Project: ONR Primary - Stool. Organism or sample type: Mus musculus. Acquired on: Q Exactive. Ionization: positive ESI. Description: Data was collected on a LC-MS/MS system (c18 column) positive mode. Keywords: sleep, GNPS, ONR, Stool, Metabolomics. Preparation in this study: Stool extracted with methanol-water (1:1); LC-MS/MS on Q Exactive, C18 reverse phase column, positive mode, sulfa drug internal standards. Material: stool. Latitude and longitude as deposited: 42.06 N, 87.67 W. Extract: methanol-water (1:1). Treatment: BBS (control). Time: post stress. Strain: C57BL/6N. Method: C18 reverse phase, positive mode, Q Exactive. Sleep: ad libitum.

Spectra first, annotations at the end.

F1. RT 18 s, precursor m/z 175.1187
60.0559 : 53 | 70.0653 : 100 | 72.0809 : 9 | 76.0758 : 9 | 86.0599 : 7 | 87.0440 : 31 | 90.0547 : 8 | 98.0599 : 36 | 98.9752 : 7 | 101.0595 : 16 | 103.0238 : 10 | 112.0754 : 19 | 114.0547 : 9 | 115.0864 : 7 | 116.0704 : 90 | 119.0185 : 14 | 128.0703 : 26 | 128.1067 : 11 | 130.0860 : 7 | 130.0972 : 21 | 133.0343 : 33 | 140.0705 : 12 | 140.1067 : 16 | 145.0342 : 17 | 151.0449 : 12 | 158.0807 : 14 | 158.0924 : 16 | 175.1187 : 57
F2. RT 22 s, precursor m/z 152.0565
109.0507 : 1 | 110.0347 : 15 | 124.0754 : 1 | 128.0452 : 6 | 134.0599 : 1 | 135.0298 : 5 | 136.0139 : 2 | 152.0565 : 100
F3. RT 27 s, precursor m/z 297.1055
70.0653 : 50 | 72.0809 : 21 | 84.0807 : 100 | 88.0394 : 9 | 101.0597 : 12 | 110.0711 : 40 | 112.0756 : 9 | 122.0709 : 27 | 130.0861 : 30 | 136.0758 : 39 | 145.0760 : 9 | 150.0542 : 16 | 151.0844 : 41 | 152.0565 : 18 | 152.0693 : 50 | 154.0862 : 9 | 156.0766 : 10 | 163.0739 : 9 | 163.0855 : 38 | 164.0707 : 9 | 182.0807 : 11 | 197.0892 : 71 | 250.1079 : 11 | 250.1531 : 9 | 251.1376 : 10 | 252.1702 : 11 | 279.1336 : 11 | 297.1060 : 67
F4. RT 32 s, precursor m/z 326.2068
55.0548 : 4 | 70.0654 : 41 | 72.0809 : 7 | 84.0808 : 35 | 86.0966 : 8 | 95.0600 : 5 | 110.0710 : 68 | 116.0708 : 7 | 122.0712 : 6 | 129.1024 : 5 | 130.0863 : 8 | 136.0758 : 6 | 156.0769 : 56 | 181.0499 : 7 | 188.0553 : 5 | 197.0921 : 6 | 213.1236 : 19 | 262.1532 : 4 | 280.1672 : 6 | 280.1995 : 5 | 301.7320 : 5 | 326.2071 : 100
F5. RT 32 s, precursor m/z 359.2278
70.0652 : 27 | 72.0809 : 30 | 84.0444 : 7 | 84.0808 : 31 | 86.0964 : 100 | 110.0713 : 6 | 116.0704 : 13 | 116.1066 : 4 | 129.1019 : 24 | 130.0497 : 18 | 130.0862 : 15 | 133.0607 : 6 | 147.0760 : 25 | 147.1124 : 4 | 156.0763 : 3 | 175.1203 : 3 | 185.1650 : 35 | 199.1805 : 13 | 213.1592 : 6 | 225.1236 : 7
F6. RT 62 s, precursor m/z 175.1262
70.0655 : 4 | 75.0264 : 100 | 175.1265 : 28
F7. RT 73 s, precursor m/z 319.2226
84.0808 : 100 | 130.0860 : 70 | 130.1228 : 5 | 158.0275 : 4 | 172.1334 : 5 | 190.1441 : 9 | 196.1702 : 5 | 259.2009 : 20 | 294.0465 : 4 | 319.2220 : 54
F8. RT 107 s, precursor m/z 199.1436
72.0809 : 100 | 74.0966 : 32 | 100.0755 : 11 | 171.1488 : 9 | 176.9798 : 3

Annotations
F1 (175.1187): The ion is C6H15N4O2+. (p = 1.00).
Assigned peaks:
  70.0653 C4H8N+
  72.0809 C4H10N+
  76.0758 C3H10NO+ (C3H5N3O lost)
  86.0599 C4H8NO+ (C2H7N3O lost)
  87.0440 C4H7O2+ (C2H8N4 lost)
  90.0547 C3H8NO2+ (C3H7N3 lost)
  98.0599 C5H8NO+ (CH7N3O lost)
  114.0547 C5H8NO2+ (CH7N3 lost)
  115.0864 C5H11N2O+ (CH4N2O lost)
  116.0704 C5H10NO2+ (CH5N3 lost)
  130.0972 C5H12N3O+ (CH3NO lost)
  158.0924 C6H12N3O2+ (NH3 lost)
  175.1187 precursor
F2 (152.0565): The ion is C5H6N5O+. (p = 1.00).
Assigned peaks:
  109.0507 C4H5N4+ (HNCO lost)
  110.0347 C4H4N3O+ (CH2N2 lost)
  135.0298 C5H3N4O+ (NH3 lost)
  152.0565 precursor
F3 (297.1055): The ion is C11H18N2NaO6+. This ion alone may not settle the call.
Assigned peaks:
  70.0653 C4H8N+
  72.0809 C4H10N+
  84.0807 C5H10N+
  88.0394 C3H6NO2+
  101.0597 C5H9O2+
  130.0861 C6H12NO2+
  136.0758 C8H10NO+
  145.0760 C9H9N2+
  150.0542 C8H8NO2+
  151.0844 C6H12N2NaO+
  154.0862 C8H12NO2+
  163.0855 C9H11N2O+
  164.0707 C9H10NO2+
  182.0807 C9H12NO3+
  197.0892 C7H14N2NaO3+
  297.1060 precursor
F4 (326.2068): Likely formula C16H27N3O4 ([M+H]+, ion C16H28N3O4+).
Assigned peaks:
  55.0548 C4H7+
  70.0654 C4H8N+
  72.0809 C4H10N+
  84.0808 C5H10N+
  86.0966 C5H12N+
  95.0600 C5H7N2+
  110.0710 C5H8N3+
  116.0708 C5H10NO2+
  122.0712 C6H8N3+
  129.1024 C6H13N2O+
  130.0863 C6H12NO2+
  136.0758 C8H10NO+
  156.0769 C6H10N3O2+
  181.0499 C9H9O4+
  197.0921 C9H13N2O3+
  213.1236 C10H17N2O3+
  326.2071 precursor
Candidates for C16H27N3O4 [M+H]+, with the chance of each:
  O=C(CCCCCCCCCO)NC(Cc1cnc[nH]1)C(=O)O (in silico) (0.09)
  Leu-Pro-Pro, CC(C)CC(N)C(=O)N1CCCC1C(=O)N1CCCC1C(=O)O (0.03)
  something else (0.88)
F5 (359.2278): Likely formula C16H30N4O5 ([M+H]+, ion C16H31N4O5+).
Assigned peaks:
  70.0652 C4H8N+
  72.0809 C4H10N+
  84.0444 C4H6NO+
  84.0808 C5H10N+
  86.0964 C5H12N+
  110.0713 C5H8N3+
  116.0704 C5H10NO2+
  129.1019 C6H13N2O+
  130.0497 C5H8NO3+
  130.0862 C6H12NO2+
  133.0607 C4H9N2O3+
  147.0760 C5H11N2O3+
  185.1650 C10H21N2O+
  199.1805 C11H23N2O+
  213.1592 C11H21N2O2+
  225.1236 C11H17N2O3+
F6 (175.1262): Likely formula C8H18N2S ([M+H]+, ion C8H19N2S+).
Assigned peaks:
  75.0264 C3H7S+
  175.1265 precursor
F7 (319.2226): Likely formula C15H30N2O5 ([M+H]+, ion C15H31N2O5+). (p = 0.98).
Assigned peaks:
  84.0808 C5H10N+
  130.0860 C6H12NO2+
  130.1228 C7H16NO+
  172.1334 C9H18NO2+
  190.1441 C9H20NO3+
  196.1702 C12H22NO+
  259.2009 C13H27N2O3+ (C2H4O2 lost)
  319.2220 precursor
F8 (199.1436): The ion is C10H19N2O2+. (p = 1.00).
Assigned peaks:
  72.0809 C4H10N+
  74.0966 C4H12N+
  100.0755 C5H10NO+ (C5H9NO lost)
  171.1488 C9H19N2O+ (CO lost)
